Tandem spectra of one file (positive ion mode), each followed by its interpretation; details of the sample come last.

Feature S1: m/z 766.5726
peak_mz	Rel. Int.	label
60.0814	59	C3H10N+
71.0735	37
86.0968	304	C5H12N+
98.9845	29
104.1073	20
124.9998	200	C2H6O4P+
184.0732	999	C5H15NO4P+
185.0768	44
Result: Lipid: PC O-36:5 (C44H80NO7P, [M+H]+). RT = 4.0 min

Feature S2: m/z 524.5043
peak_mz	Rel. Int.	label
55.0549	62	C4H7+
56.0500	82	C3H6N+
57.0705	93	C4H9+
60.0815	57
67.0548	90	C5H7+
71.0861	85	C5H11+
79.0547	66	C6H7+
81.0703	72	C6H9+
82.0656	274	C5H8N+
86.0969	229
88.0396	54	C3H6NO2+
93.0702	71	C7H9+
95.0859	91	C7H11+
96.0812	68	C6H10N+
104.1073	514
124.9999	130
162.0914	86
184.0733	472
238.2523	105	C16H32N+
250.2524	999	C17H32N+
251.2558	148
264.2681	400	C18H34N+
265.2720	79
268.2639	104	C17H34NO+
341.3050	91	C21H41O3+
506.4919	116	C33H64NO2+ loss of H2O
507.4941	59
522.5945	66
Result: ceramide; Cer 33:1;O2; C33H65NO3; [M+H]+. RT = 4.0 min

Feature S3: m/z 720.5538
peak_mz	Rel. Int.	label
60.0815	54	C3H10N+
71.0735	27
86.0968	280	C5H12N+
98.9844	30
124.9999	200	C2H6O4P+
184.0732	999	C5H15NO4P+
185.0768	54
359.2574	27
Result: Lipid: PC 31:0 (C39H78NO8P, [M+H]+). RT = 4.0 min

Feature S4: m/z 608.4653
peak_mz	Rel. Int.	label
55.0549	521	C4H7+
57.0342	199	C3H5O+
57.0706	491	C4H9+
67.0548	999	C5H7+
69.0340	478	C4H5O+
69.0705	501	C5H9+
71.0861	354	C5H11+
79.0547	633	C6H7+
81.0339	208	C5H5O+
81.0704	951	C6H9+
83.0860	337	C6H11+
85.1016	231	C6H13+
91.0546	730	C7H7+
93.0702	613	C7H9+
95.0858	805	C7H11+
97.0652	252	C6H9O+
97.1015	188	C7H13+
104.1073	310	C5H14NO+
105.0701	342	C8H9+
107.0858	270	C8H11+
109.1013	287	C8H13+
117.0700	210	C9H9+
119.0855	297	C9H11+
121.1012	306	C9H13+
133.1012	180	C10H13+
135.1168	201	C10H15+
184.0732	313	C5H15NO4P+
279.2674	266	C19H35O+
Result: lysophosphatidylcholine; LPC 24:0; C32H66NO7P; [M+H]+. The spectrum gives chain length, not branching or attachment site. RT = 4.0 min

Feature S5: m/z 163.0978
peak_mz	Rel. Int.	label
54.0345	999	C3H4N+
56.0501	113	C3H6N+
69.9323	162
79.0546	148	C6H7+ loss of C2H4N4
81.0452	782	C4H5N2+ loss of C4H6N2
81.0703	217	C6H9+ loss of C2H2N4
82.0530	710
83.0244	148
83.0607	142	C4H7N2+ loss of C4H4N2
84.0449	603
91.0545	212
93.0702	185
95.0606	184	C5H7N2+ loss of C3H4N2
95.0862	107
105.0700	322
107.0856	179
116.0708	325
119.0859	227
120.0557	208	C6H6N3+ loss of C2H5N
121.0644	315	C6H7N3+•
122.0714	952	C6H8N3+ loss of C2H3N
123.0794	271	C6H9N3+•
130.0500	126
133.1012	130
136.0867	218	C7H10N3+ loss of HCN
161.0820	125
161.1321	292
163.0975	601	C8H11N4+ precursor
Result: Ion formula C8H11N4+; adduct and structure open. RT = 4.0 min

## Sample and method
Sample origin: Mus musculus
MS platform: Q Exactive Plus
Treatment: benznidazole
Material: large intestine tissue
Health: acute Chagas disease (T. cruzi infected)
Time: 10 days of treatment
Intestine segment position: A
Study: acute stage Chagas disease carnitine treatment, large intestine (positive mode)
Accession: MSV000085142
